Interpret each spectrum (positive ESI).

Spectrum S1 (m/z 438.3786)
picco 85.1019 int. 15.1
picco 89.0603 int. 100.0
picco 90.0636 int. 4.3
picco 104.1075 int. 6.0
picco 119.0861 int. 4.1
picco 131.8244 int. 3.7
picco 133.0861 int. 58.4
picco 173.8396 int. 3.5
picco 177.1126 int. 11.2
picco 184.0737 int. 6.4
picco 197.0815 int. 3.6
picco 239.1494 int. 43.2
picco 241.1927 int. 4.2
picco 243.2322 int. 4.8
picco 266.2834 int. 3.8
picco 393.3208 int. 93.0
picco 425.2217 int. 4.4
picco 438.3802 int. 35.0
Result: Ion C23H52NO6+, likely [M+NH4]+ of C23H48O6; structure open. Confidence 0.96. It comes off at 6.4 min.
Annotated peaks: m/z 438.3802 C23H52NO6+ precursor; m/z 393.3208 C21H45O6+ (C2H7N lost); m/z 239.1494 C10H23O6+; m/z 119.0861 C9H11+; m/z 85.1019 C6H13+
Chance of each structure for C23H48O6 [M+NH4]+: 2-[2-[2-[2-(2-tridecoxyethoxy)ethoxy]ethoxy]ethoxy]ethanol, CCCCCCCCCCCCCOCCOCCOCCOCCOCCO: 44%; not listed: 56%

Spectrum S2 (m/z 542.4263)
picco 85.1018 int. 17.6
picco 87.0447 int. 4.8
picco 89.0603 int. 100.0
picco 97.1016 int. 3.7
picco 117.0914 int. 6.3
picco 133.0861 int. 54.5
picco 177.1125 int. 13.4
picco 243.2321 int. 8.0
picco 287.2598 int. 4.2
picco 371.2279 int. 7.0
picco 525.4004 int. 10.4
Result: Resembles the [M+NH4]+ spectrum of Polidocanol (CCCCCCCCCCCCOCCOCCOCCOCCOCCOCCOCCOCCOCCO, m/z 600.4681); the precursor differs by -C3H6O. So [M+NH4]+ of C27H56O9. The link is tentative. It comes off at 6.3 min.
Annotated peaks: m/z 525.4004 C27H57O9+ (NH3 lost); m/z 371.2279 C16H35O9+; m/z 243.2321 C15H31O2+; m/z 177.1125 C8H17O4+; m/z 133.0861 C6H13O3+; m/z 117.0914 C6H13O2+; m/z 97.1016 C7H13+; m/z 89.0603 C4H9O2+; m/z 87.0447 C4H7O2+; m/z 85.1018 C6H13+

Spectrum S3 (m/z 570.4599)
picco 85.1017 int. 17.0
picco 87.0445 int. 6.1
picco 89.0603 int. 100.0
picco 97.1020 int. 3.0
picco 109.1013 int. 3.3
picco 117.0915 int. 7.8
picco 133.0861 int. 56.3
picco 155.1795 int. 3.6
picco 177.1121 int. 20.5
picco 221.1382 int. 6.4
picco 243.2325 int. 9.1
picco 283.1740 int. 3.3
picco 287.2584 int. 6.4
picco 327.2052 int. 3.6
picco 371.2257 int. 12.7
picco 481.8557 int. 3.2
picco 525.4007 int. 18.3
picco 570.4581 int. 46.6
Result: Ion C29H64NO9+, likely [M+NH4]+ of C29H60O9; structure open. Confidence 0.93. It comes off at 6.4 min.
Annotated peaks: m/z 570.4581 C29H64NO9+ precursor; m/z 525.4007 C27H57O9+ (C2H7N lost); m/z 287.2584 C17H35O3+; m/z 243.2325 C15H31O2+; m/z 221.1382 C10H21O5+; m/z 177.1121 C8H17O4+; m/z 133.0861 C6H13O3+; m/z 117.0915 C6H13O2+; m/z 89.0603 C4H9O2+; m/z 87.0445 C4H7O2+; m/z 85.1017 C6H13+
Chance of each structure for C29H60O9 [M+NH4]+: CCCCCCCCCCCC(C)OCCOCCOCCOCCOCCOCCOCCOCCO: 26%; CCCCCCCCCCCCCOCCOCCOCCOCCOCCOCCOCCOCCO: 14%; CCCCCCCCCCC(CC)OCCOCCOCCOCCOCCOCCOCCOCCO (in silico): 4%; CCCCCCC(CCCCCC)OCCOCCOCCOCCOCCOCCOCCOCCO (in silico): 3%; not listed: 53%

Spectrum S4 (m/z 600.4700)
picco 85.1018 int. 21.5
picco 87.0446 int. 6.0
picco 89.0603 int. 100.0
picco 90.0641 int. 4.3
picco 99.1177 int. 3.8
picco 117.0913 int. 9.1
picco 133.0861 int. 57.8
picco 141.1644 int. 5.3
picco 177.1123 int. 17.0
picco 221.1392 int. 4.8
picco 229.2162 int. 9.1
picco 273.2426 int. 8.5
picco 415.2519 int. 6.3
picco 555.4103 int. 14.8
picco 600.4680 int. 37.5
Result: Ion C30H66NO10+, likely [M+NH4]+ of C30H62O10; structure open. Likely class: Organooxygen compounds. Confidence 0.95. It comes off at 6.0 min.
Annotated peaks: m/z 600.4680 C30H66NO10+ precursor; m/z 555.4103 C28H59O10+ (C2H7N lost); m/z 273.2426 C16H33O3+; m/z 229.2162 C14H29O2+; m/z 221.1392 C10H21O5+; m/z 177.1123 C8H17O4+; m/z 141.1644 C10H21+; m/z 133.0861 C6H13O3+; m/z 117.0913 C6H13O2+; m/z 89.0603 C4H9O2+; m/z 87.0446 C4H7O2+; m/z 85.1018 C6H13+
Chance of each structure for C30H62O10 [M+NH4]+: CCCCCCCCCCOCC(C)OCC(C)OCCOCCOCCOCCOCCOCCOCCO: 51%; Polidocanol, CCCCCCCCCCCCOCCOCCOCCOCCOCCOCCOCCOCCOCCO: 3%; not listed: 46%

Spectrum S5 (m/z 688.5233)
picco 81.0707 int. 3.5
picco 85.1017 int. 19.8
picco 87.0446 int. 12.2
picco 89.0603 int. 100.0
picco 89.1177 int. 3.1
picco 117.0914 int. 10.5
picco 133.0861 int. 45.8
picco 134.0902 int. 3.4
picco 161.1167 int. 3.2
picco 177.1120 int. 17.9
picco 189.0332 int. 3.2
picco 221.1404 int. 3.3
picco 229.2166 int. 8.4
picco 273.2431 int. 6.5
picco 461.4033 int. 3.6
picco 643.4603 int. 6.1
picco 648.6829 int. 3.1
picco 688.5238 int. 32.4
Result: Ion C34H74NO12+, likely [M+NH4]+ of C34H70O12; structure open. Confidence 0.95. It comes off at 6.0 min.
Annotated peaks: m/z 688.5238 C34H74NO12+ precursor; m/z 273.2431 C16H33O3+; m/z 229.2166 C14H29O2+; m/z 177.1120 C8H17O4+; m/z 133.0861 C6H13O3+; m/z 117.0914 C6H13O2+; m/z 89.0603 C4H9O2+; m/z 87.0446 C4H7O2+; m/z 85.1017 C6H13+
Chance of each structure for C34H70O12 [M+NH4]+: CCCCCCCCCCCCOCCOCCOCCOCCOCCOCCOCCOCCOCCOCCOCCO: 46%; CCCCCCCCCCOCC(C)OCC(C)OCCOCCOCCOCCOCCOCCOCCOCCOCCO (in silico): 6%; not listed: 48%

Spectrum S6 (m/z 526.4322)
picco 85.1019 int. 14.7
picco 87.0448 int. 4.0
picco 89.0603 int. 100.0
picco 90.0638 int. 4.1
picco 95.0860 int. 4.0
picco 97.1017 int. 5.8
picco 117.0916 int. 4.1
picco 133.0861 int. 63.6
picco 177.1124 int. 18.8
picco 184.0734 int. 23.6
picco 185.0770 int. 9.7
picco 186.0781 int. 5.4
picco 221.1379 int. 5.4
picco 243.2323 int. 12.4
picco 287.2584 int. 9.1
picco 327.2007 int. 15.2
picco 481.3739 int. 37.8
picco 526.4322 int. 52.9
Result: Ion C27H60NO8+, likely [M+NH4]+ of C27H56O8; structure open. Confidence 0.93. It comes off at 6.4 min.
Annotated peaks: m/z 526.4322 C27H60NO8+ precursor; m/z 481.3739 C25H53O8+ (C2H7N lost); m/z 287.2584 C17H35O3+; m/z 243.2323 C15H31O2+; m/z 184.0734 C9H12O4+•; m/z 117.0916 C6H13O2+; m/z 97.1017 C7H13+; m/z 95.0860 C7H11+; m/z 87.0448 C4H7O2+; m/z 85.1019 C6H13+
Chance of each structure for C27H56O8 [M+NH4]+: CCCCCCCCCCCCCOCCOCCOCCOCCOCCOCCOCCO: 19%; CCCCCCCCCCCC(C)OCCOCCOCCOCCOCCOCCOCCO (in silico): 10%; not listed: 71%

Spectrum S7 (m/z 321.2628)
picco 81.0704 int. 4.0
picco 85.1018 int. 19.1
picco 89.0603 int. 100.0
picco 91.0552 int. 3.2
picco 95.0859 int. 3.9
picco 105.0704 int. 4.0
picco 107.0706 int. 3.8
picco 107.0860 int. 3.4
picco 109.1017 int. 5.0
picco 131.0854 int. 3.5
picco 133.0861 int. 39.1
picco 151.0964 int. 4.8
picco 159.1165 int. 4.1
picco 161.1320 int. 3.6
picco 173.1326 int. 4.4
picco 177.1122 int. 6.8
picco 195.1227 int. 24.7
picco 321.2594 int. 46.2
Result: Ion C17H37O5+, likely [M+H]+ of C17H36O5; structure open. Confidence 0.97. It comes off at 5.8 min.
Annotated peaks: m/z 195.1227 C8H19O5+; m/z 173.1326 C13H17+; m/z 159.1165 C12H15+; m/z 151.0964 C6H15O4+; m/z 109.1017 C8H13+; m/z 105.0704 C8H9+; m/z 85.1018 C6H13+; m/z 81.0704 C6H9+
Chance of each structure for C17H36O5 [M+H]+: 2-[2-[2-(2-nonoxyethoxy)ethoxy]ethoxy]ethanol, CCCCCCCCCOCCOCCOCCOCCO: 49%; 2-[2-[2-[2-(7-methyloctoxy)ethoxy]ethoxy]ethoxy]ethanol, CC(C)CCCCCCOCCOCCOCCOCCO: 4%; 2-[2-[2-[2-(2-methyloctoxy)ethoxy]ethoxy]ethoxy]ethanol, CCCCCCC(C)COCCOCCOCCOCCO: 4%; 2-[2-[2-[2-(3-methyloctoxy)ethoxy]ethoxy]ethoxy]ethanol, CCCCCC(C)CCOCCOCCOCCOCCO: 4%; 2-[2-[2-[2-(6-methyloctoxy)ethoxy]ethoxy]ethoxy]ethanol, CCC(C)CCCCCOCCOCCOCCOCCO: 3%; not listed: 36%

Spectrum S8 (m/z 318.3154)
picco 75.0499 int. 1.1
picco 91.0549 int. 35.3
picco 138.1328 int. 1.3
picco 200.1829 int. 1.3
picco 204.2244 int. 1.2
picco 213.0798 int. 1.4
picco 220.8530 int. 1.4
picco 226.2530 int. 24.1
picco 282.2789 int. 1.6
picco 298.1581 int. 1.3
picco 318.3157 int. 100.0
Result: Composition C22H40N+; not identified further. Confidence 1.00. It comes off at 5.6 min.
Annotated peaks: m/z 318.3157 C22H40N+ precursor; m/z 226.2530 C15H32N+ (C7H8 lost); m/z 91.0549 C7H7+
Chance of each structure: Benzalkonium, CCCCCCCCCCCCC[N+](C)(C)Cc1ccccc1 as [M]+: 30%; N-Methyl-N-benzyltetradecanamine, CCCCCCCCCCCCCCN(C)Cc1ccccc1 as [M+H]+: 7%; N-benzylpentadecan-2-amine, CCCCCCCCCCCCCC(C)NCc1ccccc1 as [M+H]+: 6%; not listed: 57%

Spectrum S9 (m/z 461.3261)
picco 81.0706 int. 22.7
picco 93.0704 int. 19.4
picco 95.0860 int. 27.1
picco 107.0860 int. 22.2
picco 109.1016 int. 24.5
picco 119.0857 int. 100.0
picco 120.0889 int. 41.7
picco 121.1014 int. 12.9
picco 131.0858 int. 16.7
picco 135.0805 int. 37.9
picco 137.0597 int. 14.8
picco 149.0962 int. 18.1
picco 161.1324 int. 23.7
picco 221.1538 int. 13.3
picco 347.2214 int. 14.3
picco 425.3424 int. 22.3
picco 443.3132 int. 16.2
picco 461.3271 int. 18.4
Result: Composition C28H45O5+; not identified further. Confidence 0.96. It comes off at 5.8 min.
Annotated peaks: m/z 461.3271 C28H45O5+ precursor; m/z 347.2214 C21H31O4+; m/z 221.1538 C14H21O2+; m/z 161.1324 C12H17+; m/z 149.0962 C10H13O+; m/z 137.0597 C8H9O2+; m/z 135.0805 C9H11O+; m/z 131.0858 C10H11+; m/z 119.0857 C9H11+; m/z 109.1016 C8H13+; m/z 107.0860 C8H11+; m/z 95.0860 C7H11+; m/z 93.0704 C7H9+; m/z 81.0706 C6H9+

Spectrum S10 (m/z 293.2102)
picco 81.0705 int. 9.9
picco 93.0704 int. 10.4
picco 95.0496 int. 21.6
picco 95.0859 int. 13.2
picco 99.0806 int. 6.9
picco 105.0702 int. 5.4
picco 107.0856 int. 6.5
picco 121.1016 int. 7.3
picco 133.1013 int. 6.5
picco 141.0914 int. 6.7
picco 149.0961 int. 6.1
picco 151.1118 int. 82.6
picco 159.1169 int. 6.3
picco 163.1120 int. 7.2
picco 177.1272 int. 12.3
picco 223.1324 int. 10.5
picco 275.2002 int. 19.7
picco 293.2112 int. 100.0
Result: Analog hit: FA 18:3;O | [M+H-H2O]+ | delta +15.9949 | +O. That gives C18H29O3+. The scaffold is a hypothesis. It comes off at 6.0 min.
Annotated peaks: m/z 293.2112 C18H29O3+ precursor; m/z 275.2002 C18H27O2+ (H2O lost); m/z 223.1324 C13H19O3+ (C5H10 lost); m/z 177.1272 C12H17O+; m/z 163.1120 C11H15O+; m/z 159.1169 C12H15+; m/z 151.1118 C10H15O+; m/z 149.0961 C10H13O+; m/z 133.1013 C10H13+; m/z 107.0856 C8H11+; m/z 105.0702 C8H9+; m/z 99.0806 C6H11O+; m/z 95.0859 C7H11+; m/z 95.0496 C6H7O+; m/z 93.0704 C7H9+; m/z 81.0705 C6H9+

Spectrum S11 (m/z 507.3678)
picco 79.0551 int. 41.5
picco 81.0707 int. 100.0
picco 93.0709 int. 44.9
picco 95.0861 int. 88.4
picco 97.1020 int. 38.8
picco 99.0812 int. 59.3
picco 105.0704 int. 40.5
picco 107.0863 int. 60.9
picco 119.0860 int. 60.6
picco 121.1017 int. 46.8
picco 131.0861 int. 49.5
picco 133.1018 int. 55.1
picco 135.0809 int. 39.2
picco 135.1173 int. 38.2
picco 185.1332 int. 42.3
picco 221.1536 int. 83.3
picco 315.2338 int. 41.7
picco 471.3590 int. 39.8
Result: Composition C30H51O6+; not identified further. Confidence 0.99. It comes off at 5.9 min.
Annotated peaks: m/z 221.1536 C14H21O2+; m/z 185.1332 C14H17+; m/z 135.1173 C10H15+; m/z 135.0809 C9H11O+; m/z 133.1018 C10H13+; m/z 131.0861 C10H11+; m/z 119.0860 C9H11+; m/z 107.0863 C8H11+; m/z 105.0704 C8H9+; m/z 99.0812 C6H11O+; m/z 97.1020 C7H13+; m/z 95.0861 C7H11+; m/z 93.0709 C7H9+; m/z 81.0707 C6H9+; m/z 79.0551 C6H7+

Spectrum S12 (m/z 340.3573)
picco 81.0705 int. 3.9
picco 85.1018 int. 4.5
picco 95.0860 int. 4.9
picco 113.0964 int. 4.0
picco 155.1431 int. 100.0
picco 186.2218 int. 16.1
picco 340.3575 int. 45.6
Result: Composition C22H46NO+; not identified further. Confidence 1.00. It comes off at 5.5 min.
Annotated peaks: m/z 340.3575 C22H46NO+ precursor; m/z 186.2218 C12H28N+; m/z 155.1431 C10H19O+; m/z 95.0860 C7H11+; m/z 85.1018 C6H13+

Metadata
Source: Mus musculus
Mass spectrometer: Q Exactive
Preparation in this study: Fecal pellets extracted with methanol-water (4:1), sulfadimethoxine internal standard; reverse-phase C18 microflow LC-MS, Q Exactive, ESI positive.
Run details: method: C18 reverse phase, ESI positive, Q Exactive, microflow; extract: methanol-water (4:1); diet phase: returned to normal diet; treatment: iron-supplemented diet (0.6% Fe); material: feces; health: healthy; time: day 75
Dataset: 09182020 Mouse diet study microflow
